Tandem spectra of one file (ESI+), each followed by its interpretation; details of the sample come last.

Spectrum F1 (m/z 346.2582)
311.221 34 <C18H31O4+>
294.214 12
293.210 34
266.219 27
265.216 100 <C17H29O2+>
247.205 19 <C17H27O+>
155.106 13 <C9H15O2+>
139.112 16 <C9H15O+>
123.117 10 <C9H15+>
109.101 12 <C8H13+>
95.086 12 <C7H11+>
81.070 15 <C6H9+>
80.948 12
67.055 18 <C5H7+>
What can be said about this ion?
Ion C18H36NO5+, likely [M+NH4]+ of C18H32O5; structure open. Estimated probability 0.95. RT = 4.6 min

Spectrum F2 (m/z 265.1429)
265.142 17 <C15H21O4+ precursor>
249.185 6
208.105 10
207.101 100 <C12H15O3+>
161.096 18 <C11H13O+>
149.096 9 <C10H13O+>
145.101 8 <C11H13+>
133.101 9 <C10H13+>
128.953 20
109.029 7 <C6H5O2+>
107.086 8 <C8H11+>
101.060 10 <C5H9O2+>
99.044 57 <C5H7O2+>
74.097 9
Which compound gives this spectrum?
Ion formula C15H21O4+; adduct and structure open. Estimated probability 0.96. RT = 4.0 min

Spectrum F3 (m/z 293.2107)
293.210 44 <C18H29O3+ precursor>
277.216 30
223.132 20 <C13H19O3+>
163.112 20 <C11H15O+>
158.964 23
151.112 100 <C10H15O+>
133.101 18 <C10H13+>
107.086 17 <C8H11+>
95.086 20 <C7H11+>
95.050 56 <C6H7O+>
90.977 64
81.070 24 <C6H9+>
71.086 19 <C5H11+>
67.055 19 <C5H7+>
Identity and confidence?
Ion formula C18H29O3+; adduct and structure open. Estimated probability 1.00. RT = 5.2 min

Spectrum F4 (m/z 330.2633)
295.226 23 <C18H31O3+>
277.216 100 <C18H29O2+>
253.216 20 <C16H29O2+>
189.112 55 <C9H17O4+>
171.101 31 <C9H15O3+>
125.096 51 <C8H13O+>
121.101 22 <C9H13+>
98.984 68
97.101 41 <C7H13+>
95.086 37 <C7H11+>
93.070 20 <C7H9+>
83.086 19 <C6H11+>
81.070 39 <C6H9+>
71.086 36 <C5H11+>
What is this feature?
Ion C18H36NO4+, likely [M+NH4]+ of C18H32O4; structure open. Estimated probability 0.92. RT = 4.6 min

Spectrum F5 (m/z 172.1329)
155.106 13 <C9H15O2+>
150.014 9
148.977 7
142.146 17
130.966 5
128.143 13
110.105 8
109.101 73 <C8H13+>
101.116 9
100.112 100
86.097 16
72.081 8
67.055 36 <C5H7+>
58.066 6
What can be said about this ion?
Ion formula C9H18NO2+; adduct and structure open. Estimated probability 1.00. RT = 4.7 min

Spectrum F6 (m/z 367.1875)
349.375 3
321.309 3
307.167 4
251.104 6 <C12H20KO3+>
247.145 14 <C14H24KO+>
195.041 7 <C8H12KO3+>
191.083 16 <C10H16KO+>
164.920 3
153.031 12 <C6H10KO2+>
135.020 100 <C6H8KO+>
91.887 4
90.977 6
90.975 3
71.050 3
Annotation?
Ion C18H32KO5+, likely [M+K]+ of C18H32O5; structure open. Another ion of the same compound would help confirm this. Estimated probability 0.91. RT = 4.5 min

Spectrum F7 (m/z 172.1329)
155.106 17 <C9H15O2+>
150.014 9
148.977 7
142.147 8
128.143 13
122.019 7
110.105 10
109.101 87 <C8H13+>
101.116 11
100.112 100
86.097 13
83.086 7 <C6H11+>
72.081 9
67.055 48 <C5H7+>
What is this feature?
Ion formula C9H18NO2+; adduct and structure open. Estimated probability 1.00. RT = 5.1 min

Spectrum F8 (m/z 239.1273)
198.222 16
164.079 8
163.075 87 <C10H11O2+>
106.037 8
105.034 100 <C7H5O+>
100.112 15
97.102 10 <C7H13+>
95.086 6 <C7H11+>
85.065 7 <C5H9O+>
83.086 8 <C6H11+>
69.071 10 <C5H9+>
60.045 7
59.050 61 <C3H7O+>
57.071 8 <C4H9+>
Best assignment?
Ion C13H19O4+, likely [M+H]+ of C13H18O4; structure open. Class: Benzene and substituted derivatives. Estimated probability 0.95. RT = 4.1 min

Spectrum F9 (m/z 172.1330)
155.106 19 <C9H15O2+>
150.014 9
148.977 6
130.966 6
128.143 14
119.086 6 <C9H11+>
110.105 8
109.101 83 <C8H13+>
101.116 8
100.112 100
86.097 12
81.070 5 <C6H9+>
72.081 7
67.055 50 <C5H7+>
What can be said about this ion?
Ion formula C9H18NO2+; adduct and structure open. Estimated probability 1.00. RT = 5.3 min

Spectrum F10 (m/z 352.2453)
352.245 100 <C18H35NNaO4+ precursor>
289.073 11
199.180 7
182.154 19 <C11H20NO+>
172.151 6
165.091 8 <C10H13O2+>
154.122 6 <C9H16NO+>
145.101 6 <C11H13+>
137.096 6 <C9H13O+>
133.101 6 <C10H13+>
109.065 6 <C7H9O+>
107.086 10 <C8H11+>
91.888 13
81.070 6 <C6H9+>
Best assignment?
Ion formula C18H35NNaO4+; adduct and structure open. Another ion of the same compound would help confirm this. Estimated probability 0.92. RT = 3.7 min

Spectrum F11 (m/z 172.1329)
155.107 12 <C9H15O2+>
150.014 7
148.977 5
142.146 9
128.143 14
122.019 5
109.101 70 <C8H13+>
101.116 7
100.112 100
86.097 13
83.086 6 <C6H11+>
81.070 5 <C6H9+>
72.081 7
67.055 40 <C5H7+>
Annotation?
Ion formula C9H18NO2+; adduct and structure open. Estimated probability 1.00. RT = 4.9 min

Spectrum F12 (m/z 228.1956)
193.158 21 <C13H21O+>
175.148 48 <C13H19+>
149.060 17
133.101 26 <C10H13+>
119.086 16 <C9H11+>
109.101 69 <C8H13+>
97.101 31 <C7H13+>
97.065 15 <C6H9O+>
95.086 100 <C7H11+>
83.086 39 <C6H11+>
81.070 34 <C6H9+>
69.070 18 <C5H9+>
67.055 28 <C5H7+>
55.055 16 <C4H7+>
Annotation?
Ion formula C13H26NO2+; adduct and structure open. Class: Fatty Acyls. Estimated probability 1.00. RT = 4.0 min

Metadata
Sample origin: Homo sapiens
Mass spectrometer: Q Exactive
Study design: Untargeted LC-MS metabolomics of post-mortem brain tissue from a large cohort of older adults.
Material: brain tissue
Dataset: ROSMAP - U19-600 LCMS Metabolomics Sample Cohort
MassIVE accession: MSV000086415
